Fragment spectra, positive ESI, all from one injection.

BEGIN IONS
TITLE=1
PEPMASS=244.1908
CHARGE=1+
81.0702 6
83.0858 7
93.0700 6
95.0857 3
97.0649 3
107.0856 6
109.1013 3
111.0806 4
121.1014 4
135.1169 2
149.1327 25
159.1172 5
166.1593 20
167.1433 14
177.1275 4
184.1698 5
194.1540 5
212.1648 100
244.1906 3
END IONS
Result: Likely formula C13H25NO3 ([M+H]+, ion C13H26NO3+). (p = 1.00). Observed at 500 s.
Peak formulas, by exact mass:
- m/z 244.1906 C13H26NO3+ (precursor)
- m/z 212.1648 C12H22NO2+ (CH4O lost)
- m/z 194.1540 C12H20NO+ (CH6O2 lost)
- m/z 184.1698 C11H22NO+ (C2H4O2 lost)
- m/z 167.1433 C11H19O+ (C2H7NO2 lost)
- m/z 166.1593 C11H20N+ (C2H6O3 lost)
- m/z 159.1172 C12H15+ (CH11NO3 lost)
- m/z 149.1327 C11H17+ (C2H9NO3 lost)
- m/z 107.0856 C8H11+
- m/z 93.0700 C7H9+
- m/z 83.0858 C6H11+
- m/z 81.0702 C6H9+

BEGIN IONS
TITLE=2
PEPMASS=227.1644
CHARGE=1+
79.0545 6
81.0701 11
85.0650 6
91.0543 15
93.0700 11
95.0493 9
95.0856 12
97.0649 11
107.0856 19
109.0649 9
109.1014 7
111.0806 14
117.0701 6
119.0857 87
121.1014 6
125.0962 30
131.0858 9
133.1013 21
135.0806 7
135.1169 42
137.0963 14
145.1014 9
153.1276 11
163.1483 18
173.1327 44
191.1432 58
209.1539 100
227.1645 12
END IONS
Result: The ion is C13H23O3+. (p = 1.00). Observed at 503 s.
Peak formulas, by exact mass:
- m/z 227.1645 C13H23O3+ (precursor)
- m/z 209.1539 C13H21O2+ (H2O lost)
- m/z 191.1432 C13H19O+ (2 H2O lost)
- m/z 173.1327 C13H17+ (3 H2O lost)
- m/z 163.1483 C12H19+ (CH2O2 + H2O lost)
- m/z 153.1276 C10H17O+ (C3H6O2 lost)
- m/z 145.1014 C11H13+ (C2H10O3 lost)
- m/z 137.0963 C9H13O+ (C4H10O2 lost)
- m/z 135.1169 C10H15+ (C3H8O3 lost)
- m/z 133.1013 C10H13+ (C3H10O3 lost)
- m/z 131.0858 C10H11+ (C3H12O3 lost)
- m/z 125.0962 C8H13O+
- m/z 121.1014 C9H13+
- m/z 119.0857 C9H11+
- m/z 117.0701 C9H9+
- m/z 111.0806 C7H11O+
- m/z 109.1014 C8H13+
- m/z 109.0649 C7H9O+
- m/z 107.0856 C8H11+
- m/z 97.0649 C6H9O+
- m/z 95.0856 C7H11+
- m/z 95.0493 C6H7O+
- m/z 93.0700 C7H9+
- m/z 91.0543 C7H7+
- m/z 85.0650 C5H9O+
- m/z 81.0701 C6H9+
- m/z 79.0545 C6H7+

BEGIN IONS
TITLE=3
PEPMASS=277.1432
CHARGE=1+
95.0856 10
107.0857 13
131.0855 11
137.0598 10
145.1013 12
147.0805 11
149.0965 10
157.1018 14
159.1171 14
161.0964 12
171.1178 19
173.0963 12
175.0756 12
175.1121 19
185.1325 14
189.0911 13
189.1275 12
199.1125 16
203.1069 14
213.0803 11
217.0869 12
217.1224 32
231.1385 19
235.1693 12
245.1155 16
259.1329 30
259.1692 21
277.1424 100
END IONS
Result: The ion is C16H21O4+. (p = 1.00). Observed at 501 s.
Peak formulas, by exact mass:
- m/z 277.1424 C16H21O4+ (precursor)
- m/z 259.1329 C16H19O3+ (H2O lost)
- m/z 231.1385 C15H19O2+ (CH2O2 lost)
- m/z 217.1224 C14H17O2+ (C2H4O2 lost)
- m/z 217.0869 C13H13O3+ (C3H8O lost)
- m/z 203.1069 C13H15O2+ (C3H6O2 lost)
- m/z 199.1125 C14H15O+ (C2H6O3 lost)
- m/z 189.1275 C13H17O+ (C3H4O3 lost)
- m/z 189.0911 C12H13O2+ (C4H8O2 lost)
- m/z 185.1325 C14H17+ (C2H4O4 lost)
- m/z 175.1121 C12H15O+
- m/z 175.0756 C11H11O2+
- m/z 173.0963 C12H13O+
- m/z 171.1178 C13H15+
- m/z 161.0964 C11H13O+
- m/z 159.1171 C12H15+
- m/z 157.1018 C12H13+
- m/z 149.0965 C10H13O+
- m/z 147.0805 C10H11O+
- m/z 145.1013 C11H13+
- m/z 137.0598 C8H9O2+
- m/z 131.0855 C10H11+
- m/z 107.0857 C8H11+
- m/z 95.0856 C7H11+

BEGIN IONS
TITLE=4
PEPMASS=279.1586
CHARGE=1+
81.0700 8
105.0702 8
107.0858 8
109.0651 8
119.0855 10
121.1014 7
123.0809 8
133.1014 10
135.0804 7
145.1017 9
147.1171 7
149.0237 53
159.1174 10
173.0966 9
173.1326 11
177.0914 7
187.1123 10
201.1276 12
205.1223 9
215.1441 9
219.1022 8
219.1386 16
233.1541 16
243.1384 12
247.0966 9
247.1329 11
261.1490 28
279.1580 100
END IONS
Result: The ion is C16H23O4+. (p = 1.00). Observed at 500 s.
Peak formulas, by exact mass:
- m/z 279.1580 C16H23O4+ (precursor)
- m/z 261.1490 C16H21O3+ (H2O lost)
- m/z 247.1329 C15H19O3+ (CH4O lost)
- m/z 243.1384 C16H19O2+ (2 H2O lost)
- m/z 233.1541 C15H21O2+ (CH2O2 lost)
- m/z 219.1386 C14H19O2+ (C2H4O2 lost)
- m/z 219.1022 C13H15O3+ (C3H8O lost)
- m/z 215.1441 C15H19O+ (CH2O2 + H2O lost)
- m/z 205.1223 C13H17O2+ (C3H6O2 lost)
- m/z 201.1276 C14H17O+ (C2H6O3 lost)
- m/z 187.1123 C13H15O+ (C3H8O3 lost)
- m/z 177.0914 C11H13O2+
- m/z 173.1326 C13H17+
- m/z 173.0966 C12H13O+
- m/z 159.1174 C12H15+
- m/z 149.0237 C8H5O3+
- m/z 147.1171 C11H15+
- m/z 145.1017 C11H13+
- m/z 135.0804 C9H11O+
- m/z 133.1014 C10H13+
- m/z 123.0809 C8H11O+
- m/z 121.1014 C9H13+
- m/z 119.0855 C9H11+
- m/z 109.0651 C7H9O+
- m/z 107.0858 C8H11+
- m/z 105.0702 C8H9+
- m/z 81.0700 C6H9+

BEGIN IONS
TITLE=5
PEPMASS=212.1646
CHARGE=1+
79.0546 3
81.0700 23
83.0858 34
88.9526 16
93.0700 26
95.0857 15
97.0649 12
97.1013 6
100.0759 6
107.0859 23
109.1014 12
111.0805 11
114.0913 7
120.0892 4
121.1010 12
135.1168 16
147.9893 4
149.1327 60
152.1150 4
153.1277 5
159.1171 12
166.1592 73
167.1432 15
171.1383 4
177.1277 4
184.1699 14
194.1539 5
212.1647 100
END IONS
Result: The ion is C12H22NO2+. (p = 1.00). Observed at 502 s.
Peak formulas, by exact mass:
- m/z 212.1647 C12H22NO2+ (precursor)
- m/z 194.1539 C12H20NO+ (H2O lost)
- m/z 184.1699 C11H22NO+ (CO lost)
- m/z 177.1277 C12H17O+ (H2O + NH3 lost)
- m/z 171.1383 C10H19O2+ (C2H3N lost)
- m/z 167.1432 C11H19O+ (CH3NO lost)
- m/z 166.1592 C11H20N+ (CH2O2 lost)
- m/z 159.1171 C12H15+ (2 H2O + NH3 lost)
- m/z 153.1277 C10H17O+ (C2H5NO lost)
- m/z 149.1327 C11H17+ (CH5NO2 lost)
- m/z 135.1168 C10H15+ (C2H7NO2 lost)
- m/z 121.1010 C9H13+ (C3H9NO2 lost)
- m/z 114.0913 C6H12NO+ (C6H10O lost)
- m/z 111.0805 C7H11O+
- m/z 109.1014 C8H13+
- m/z 107.0859 C8H11+
- m/z 100.0759 C5H10NO+
- m/z 97.1013 C7H13+
- m/z 97.0649 C6H9O+
- m/z 95.0857 C7H11+
- m/z 93.0700 C7H9+
- m/z 83.0858 C6H11+
- m/z 81.0700 C6H9+
- m/z 79.0546 C6H7+

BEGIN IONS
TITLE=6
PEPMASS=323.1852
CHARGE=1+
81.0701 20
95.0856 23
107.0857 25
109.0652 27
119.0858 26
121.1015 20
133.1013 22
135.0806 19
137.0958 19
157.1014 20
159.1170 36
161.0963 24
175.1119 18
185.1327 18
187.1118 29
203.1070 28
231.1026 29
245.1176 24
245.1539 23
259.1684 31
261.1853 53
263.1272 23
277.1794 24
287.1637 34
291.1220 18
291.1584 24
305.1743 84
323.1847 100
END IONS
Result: Likely formula C18H26O5 ([M+H]+, ion C18H27O5+). (p = 0.80). Observed at 499 s.
Peak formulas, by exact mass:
- m/z 323.1847 C18H27O5+ (precursor)
- m/z 305.1743 C18H25O4+ (H2O lost)
- m/z 287.1637 C18H23O3+ (2 H2O lost)
- m/z 277.1794 C17H25O3+ (CH2O2 lost)
- m/z 261.1853 C17H25O2+ (CH2O3 lost)
- m/z 245.1539 C16H21O2+ (C2H6O3 lost)
- m/z 245.1176 C15H17O3+ (C3H10O2 lost)
- m/z 203.1070 C13H15O2+
- m/z 187.1118 C13H15O+
- m/z 185.1327 C14H17+
- m/z 175.1119 C12H15O+
- m/z 161.0963 C11H13O+
- m/z 159.1170 C12H15+
- m/z 157.1014 C12H13+
- m/z 137.0958 C9H13O+
- m/z 135.0806 C9H11O+
- m/z 133.1013 C10H13+
- m/z 121.1015 C9H13+
- m/z 119.0858 C9H11+
- m/z 109.0652 C7H9O+
- m/z 107.0857 C8H11+
- m/z 95.0856 C7H11+
- m/z 81.0701 C6H9+

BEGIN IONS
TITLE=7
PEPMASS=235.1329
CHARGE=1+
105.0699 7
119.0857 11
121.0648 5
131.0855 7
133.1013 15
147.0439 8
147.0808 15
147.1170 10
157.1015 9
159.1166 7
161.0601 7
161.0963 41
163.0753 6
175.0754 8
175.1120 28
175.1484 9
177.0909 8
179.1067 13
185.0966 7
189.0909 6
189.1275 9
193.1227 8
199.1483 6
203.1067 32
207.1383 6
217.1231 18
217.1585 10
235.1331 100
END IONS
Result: The ion is C14H19O3+. (p = 1.00). Observed at 505 s.
Peak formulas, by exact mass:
- m/z 235.1331 C14H19O3+ (precursor)
- m/z 217.1231 C14H17O2+ (H2O lost)
- m/z 207.1383 C13H19O2+ (CO lost)
- m/z 203.1067 C13H15O2+ (CH4O lost)
- m/z 193.1227 C12H17O2+ (C2H2O lost)
- m/z 189.1275 C13H17O+ (CH2O2 lost)
- m/z 189.0909 C12H13O2+ (C2H6O lost)
- m/z 185.0966 C13H13O+ (CH6O2 lost)
- m/z 179.1067 C11H15O2+ (C3H4O lost)
- m/z 177.0909 C11H13O2+ (C3H6O lost)
- m/z 175.1120 C12H15O+ (C2H4O2 lost)
- m/z 175.0754 C11H11O2+ (C3H8O lost)
- m/z 163.0753 C10H11O2+ (C4H8O lost)
- m/z 161.0963 C11H13O+ (C3H6O2 lost)
- m/z 161.0601 C10H9O2+ (C4H10O lost)
- m/z 159.1166 C12H15+ (C2H4O3 lost)
- m/z 157.1015 C12H13+ (C2H6O3 lost)
- m/z 147.1170 C11H15+ (C3H4O3 lost)
- m/z 147.0808 C10H11O+ (C4H8O2 lost)
- m/z 147.0439 C9H7O2+ (C5H12O lost)
- m/z 133.1013 C10H13+
- m/z 131.0855 C10H11+
- m/z 121.0648 C8H9O+
- m/z 119.0857 C9H11+
- m/z 105.0699 C8H9+

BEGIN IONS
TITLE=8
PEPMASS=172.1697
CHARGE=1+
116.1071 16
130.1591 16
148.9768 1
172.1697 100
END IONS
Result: Likely formula C10H21NO ([M+H]+, ion C10H22NO+). (p = 0.98). Observed at 505 s.
Possible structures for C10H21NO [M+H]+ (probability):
- 0.17 N,N-Dibutylacetamide, CCCCN(CCCC)C(C)=O
- 0.83 none of these
Peak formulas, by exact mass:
- m/z 172.1697 C10H22NO+ (precursor)
- m/z 130.1591 C8H20N+ (C2H2O lost)
- m/z 116.1071 C6H14NO+ (C4H8 lost)

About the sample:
Source given for the study: environmental samples
Acquired on: Q-Exactive
Study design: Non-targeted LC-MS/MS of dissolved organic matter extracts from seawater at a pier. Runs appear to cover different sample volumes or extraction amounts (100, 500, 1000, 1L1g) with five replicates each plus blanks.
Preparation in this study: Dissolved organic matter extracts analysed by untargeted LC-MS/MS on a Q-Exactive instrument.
Method: Q-Exactive LC-MS/MS
Material: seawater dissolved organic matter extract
Data set: DOM Scripps Pier - 02162016
